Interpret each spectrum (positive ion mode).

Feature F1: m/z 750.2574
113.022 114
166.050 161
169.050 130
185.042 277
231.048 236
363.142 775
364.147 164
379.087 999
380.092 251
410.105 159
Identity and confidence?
No confident match or formula. RT 142 s.

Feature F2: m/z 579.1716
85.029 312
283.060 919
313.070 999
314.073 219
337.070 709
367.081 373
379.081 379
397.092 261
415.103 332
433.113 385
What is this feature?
Ion C27H31O14+, likely [M+H]+ of C27H30O14; structure open. RT 146 s.
Peaks:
m/z 433.113 C21H21O10+
m/z 415.103 C21H19O9+
m/z 397.092 C21H17O8+
m/z 367.081 C20H15O7+
m/z 337.070 C19H13O6+
m/z 313.070 C17H13O6+
m/z 283.060 C16H11O5+
m/z 85.029 C4H5O2+

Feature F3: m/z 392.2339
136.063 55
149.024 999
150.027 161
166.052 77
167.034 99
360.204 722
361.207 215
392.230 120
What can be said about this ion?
No confident match or formula. RT 147 s.

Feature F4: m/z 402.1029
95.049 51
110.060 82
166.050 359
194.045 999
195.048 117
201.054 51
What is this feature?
Ion C16H20NO11+, likely [M+H]+ of C16H19NO11; structure open. RT 147 s.
Peaks:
m/z 201.054 C12H9O3+
m/z 194.045 C9H8NO4+
m/z 166.050 C8H8NO3+
m/z 110.060 C6H8NO+
m/z 95.049 C6H7O+

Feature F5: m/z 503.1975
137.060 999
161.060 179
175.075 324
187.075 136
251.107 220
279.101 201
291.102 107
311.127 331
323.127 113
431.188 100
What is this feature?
Not annotated. RT 147 s.

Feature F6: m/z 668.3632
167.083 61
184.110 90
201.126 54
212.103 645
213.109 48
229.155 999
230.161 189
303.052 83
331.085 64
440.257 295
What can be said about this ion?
Ion C30H50N7O10+, likely [M+H]+ of C30H49N7O10; structure open. RT 149 s.
Peaks:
m/z 331.085 C6H15N6O10+
m/z 229.155 C11H21N2O3+
m/z 212.103 C9H14N3O3+

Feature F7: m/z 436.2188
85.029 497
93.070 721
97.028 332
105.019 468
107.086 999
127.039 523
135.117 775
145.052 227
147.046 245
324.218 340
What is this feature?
Ion formula C19H34NO10+; adduct and structure open. RT 153 s.
Peaks:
m/z 324.218 C18H30NO4+
m/z 135.117 C10H15+
m/z 127.039 C6H7O3+
m/z 107.086 C8H11+
m/z 105.019 C3H5O4+
m/z 97.028 C5H5O2+
m/z 93.070 C7H9+
m/z 85.029 C4H5O2+

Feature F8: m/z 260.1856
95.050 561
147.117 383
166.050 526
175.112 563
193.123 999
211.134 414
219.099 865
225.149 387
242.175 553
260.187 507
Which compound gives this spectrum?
Ion formula C13H26NO4+; adduct and structure open. RT 154 s.
Peaks:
m/z 260.187 C13H26NO4+ precursor
m/z 242.175 C13H24NO3+ loss of H2O
m/z 225.149 C13H21O3+ loss of H2O + NH3
m/z 211.134 C12H19O3+ loss of CH7NO
m/z 193.123 C12H17O2+ loss of CH9NO2
m/z 175.112 C12H15O+ loss of CH11NO3
m/z 147.117 C11H15+
m/z 95.050 C6H7O+

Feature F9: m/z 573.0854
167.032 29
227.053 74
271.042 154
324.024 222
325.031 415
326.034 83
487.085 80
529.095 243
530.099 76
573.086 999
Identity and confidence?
[M+Na]+ of C24H22O15. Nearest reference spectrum Quercetin 3-O-malonylglucoside, O=C(O)CC(=O)OCC1OC(Oc2c(-c3ccc(O)c(O)c3)oc3cc(O)cc(O)c3c2=O)C(O)C(O)C1O; the fit is partial, so an isomer is as likely. RT 160 s.
Peaks:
m/z 573.086 C24H22NaO15+ precursor
m/z 529.095 C23H22NaO13+ loss of CO2
m/z 487.085 C21H20NaO12+ loss of C3H2O3
m/z 325.031 C15H10NaO7+
m/z 324.024 C15H9NaO7+•
m/z 271.042 C9H12NaO8+
m/z 227.053 C8H12NaO6+
m/z 167.032 C6H8NaO4+

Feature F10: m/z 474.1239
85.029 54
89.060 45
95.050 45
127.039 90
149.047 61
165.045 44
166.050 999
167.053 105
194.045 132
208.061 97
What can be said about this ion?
Ion C19H24NO13+, likely [M+H]+ of C19H23NO13; structure open. Class: Organooxygen compounds. RT 161 s.
Structure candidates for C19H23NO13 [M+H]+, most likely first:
COc1ccc2c(c1)OC(OC1OC(COC(=O)CC(=O)O)C(O)C(O)C1O)C(=O)N2OC (in silico) (15%)
something else (85%)
Peaks:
m/z 208.061 C10H10NO4+
m/z 194.045 C9H8NO4+
m/z 166.050 C8H8NO3+
m/z 127.039 C6H7O3+
m/z 89.060 C4H9O2+
m/z 85.029 C4H5O2+

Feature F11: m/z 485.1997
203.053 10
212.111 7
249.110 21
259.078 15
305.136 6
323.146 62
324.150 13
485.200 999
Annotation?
Ion C21H34NaO11+, likely [M+Na]+ of C21H34O11; structure open. RT 162 s.
Peaks:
m/z 485.200 C21H34NaO11+ precursor
m/z 323.146 C15H24NaO6+
m/z 305.136 C15H22NaO5+
m/z 259.078 C9H16NaO7+
m/z 249.110 C12H18NaO4+
m/z 203.053 C6H12NaO6+

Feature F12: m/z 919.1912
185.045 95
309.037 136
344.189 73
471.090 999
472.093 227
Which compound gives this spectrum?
Ion formula C42H40NaO22+; adduct and structure open. RT 165 s.
Peaks:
m/z 471.090 C21H20NaO11+
m/z 309.037 C15H10NaO6+
m/z 185.045 C8H9O5+

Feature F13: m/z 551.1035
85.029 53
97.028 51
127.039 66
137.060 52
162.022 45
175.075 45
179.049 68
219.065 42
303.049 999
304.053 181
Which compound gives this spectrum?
Ion C24H23O15+, likely [M+H]+ of C24H22O15; structure open. RT 166 s.
Peaks:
m/z 303.049 C15H11O7+
m/z 219.065 C12H11O4+
m/z 179.049 C13H7O+
m/z 175.075 C11H11O2+
m/z 137.060 C8H9O2+
m/z 127.039 C6H7O3+
m/z 97.028 C5H5O2+
m/z 85.029 C4H5O2+

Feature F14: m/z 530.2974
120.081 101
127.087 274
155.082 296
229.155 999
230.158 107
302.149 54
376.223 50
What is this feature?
Ion C27H40N5O6+, likely [M+H]+ of C27H39N5O6; structure open. RT 170 s.
Structure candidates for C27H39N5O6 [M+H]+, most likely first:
CCC(C)C(NC(=O)C1CCCN1C(=O)C(Cc1ccccc1)NC(=O)C1CCCN1C(=O)CN)C(=O)O (49%)
CC(C)CC(NC(=O)C1CCCN1C(=O)C(Cc1ccccc1)NC(=O)C1CCCN1C(=O)CN)C(=O)O (21%)
something else (30%)
Peaks:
m/z 376.223 C20H30N3O4+
m/z 302.149 C16H20N3O3+
m/z 229.155 C11H21N2O3+
m/z 155.082 C7H11N2O2+
m/z 127.087 C6H11N2O+
m/z 120.081 C8H10N+

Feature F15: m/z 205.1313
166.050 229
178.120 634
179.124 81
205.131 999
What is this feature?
Ion formula C10H18N2NaO+; adduct and structure open. RT 173 s.
Peaks:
m/z 205.131 C10H18N2NaO+ precursor
m/z 178.120 C9H17NNaO+ loss of HCN

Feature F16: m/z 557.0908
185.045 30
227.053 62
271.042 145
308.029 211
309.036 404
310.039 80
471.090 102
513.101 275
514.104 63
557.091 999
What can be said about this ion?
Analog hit: Quercetin 3-O-malonylglucoside | O=C(O)CC(=O)OCC1OC(Oc2c(-c3ccc(O)c(O)c3)oc3cc(O)cc(O)c3c2=O)C(O)C(O)C1O | [M+Na]+ | delta -15.9949 | -O. Formula C24H22O14, [M+Na]+. Reads as one oxygen fewer (a deoxy form). The scaffold is a hypothesis. RT 173 s.
Peaks:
m/z 557.091 C24H22NaO14+ precursor
m/z 513.101 C23H22NaO12+ loss of CO2
m/z 471.090 C21H20NaO11+ loss of C3H2O3
m/z 309.036 C15H10NaO6+
m/z 308.029 C15H9NaO6+•
m/z 271.042 C9H12NaO8+
m/z 227.053 C8H12NaO6+
m/z 185.045 C8H9O5+

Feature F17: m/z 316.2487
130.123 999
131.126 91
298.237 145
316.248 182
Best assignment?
Ion formula C17H34NO4+; adduct and structure open. RT 177 s.
Peaks:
m/z 316.248 C17H34NO4+ precursor
m/z 298.237 C17H32NO3+ loss of H2O
m/z 130.123 C7H16NO+

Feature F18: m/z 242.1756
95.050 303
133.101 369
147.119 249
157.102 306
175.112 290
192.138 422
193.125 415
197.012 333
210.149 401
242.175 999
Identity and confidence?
Ion formula C13H24NO3+; adduct and structure open. Another ion of the same compound would help confirm this. RT 178 s.
Peaks:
m/z 242.175 C13H24NO3+ precursor
m/z 210.149 C12H20NO2+ loss of CH4O
m/z 192.138 C12H18NO+ loss of CH6O2
m/z 175.112 C12H15O+ loss of CH9NO2
m/z 157.102 C12H13+ loss of CH11NO3
m/z 133.101 C10H13+
m/z 95.050 C6H7O+

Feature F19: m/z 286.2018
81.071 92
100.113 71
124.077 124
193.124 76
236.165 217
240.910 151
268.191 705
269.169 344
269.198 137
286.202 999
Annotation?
Ion formula C15H28NO4+; adduct and structure open. RT 179 s.
Peaks:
m/z 286.202 C15H28NO4+ precursor
m/z 268.191 C15H26NO3+ loss of H2O
m/z 236.165 C14H22NO2+ loss of CH6O2
m/z 100.113 C6H14N+
m/z 81.071 C6H9+

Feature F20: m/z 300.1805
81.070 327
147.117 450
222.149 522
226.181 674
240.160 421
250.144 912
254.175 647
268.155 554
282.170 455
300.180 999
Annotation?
Ion formula C15H26NO5+; adduct and structure open. RT 182 s.
Peaks:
m/z 300.180 C15H26NO5+ precursor
m/z 282.170 C15H24NO4+ loss of H2O
m/z 268.155 C14H22NO4+ loss of CH4O
m/z 254.175 C14H24NO3+ loss of CH2O2
m/z 250.144 C14H20NO3+ loss of CH6O2
m/z 240.160 C13H22NO3+ loss of C2H4O2
m/z 226.181 C13H24NO2+ loss of C2H2O3
m/z 222.149 C13H20NO2+ loss of C2H6O3
m/z 147.117 C11H15+
m/z 81.070 C6H9+

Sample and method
Species: Zea mays
Mass spectrometer: Q-Exactive
Preparation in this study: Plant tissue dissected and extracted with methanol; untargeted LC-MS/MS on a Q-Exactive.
Treatment: untreated control
Extract: methanol
Material: corn plant tissue
Study: Corn-Bacillus Interaction V
Accession: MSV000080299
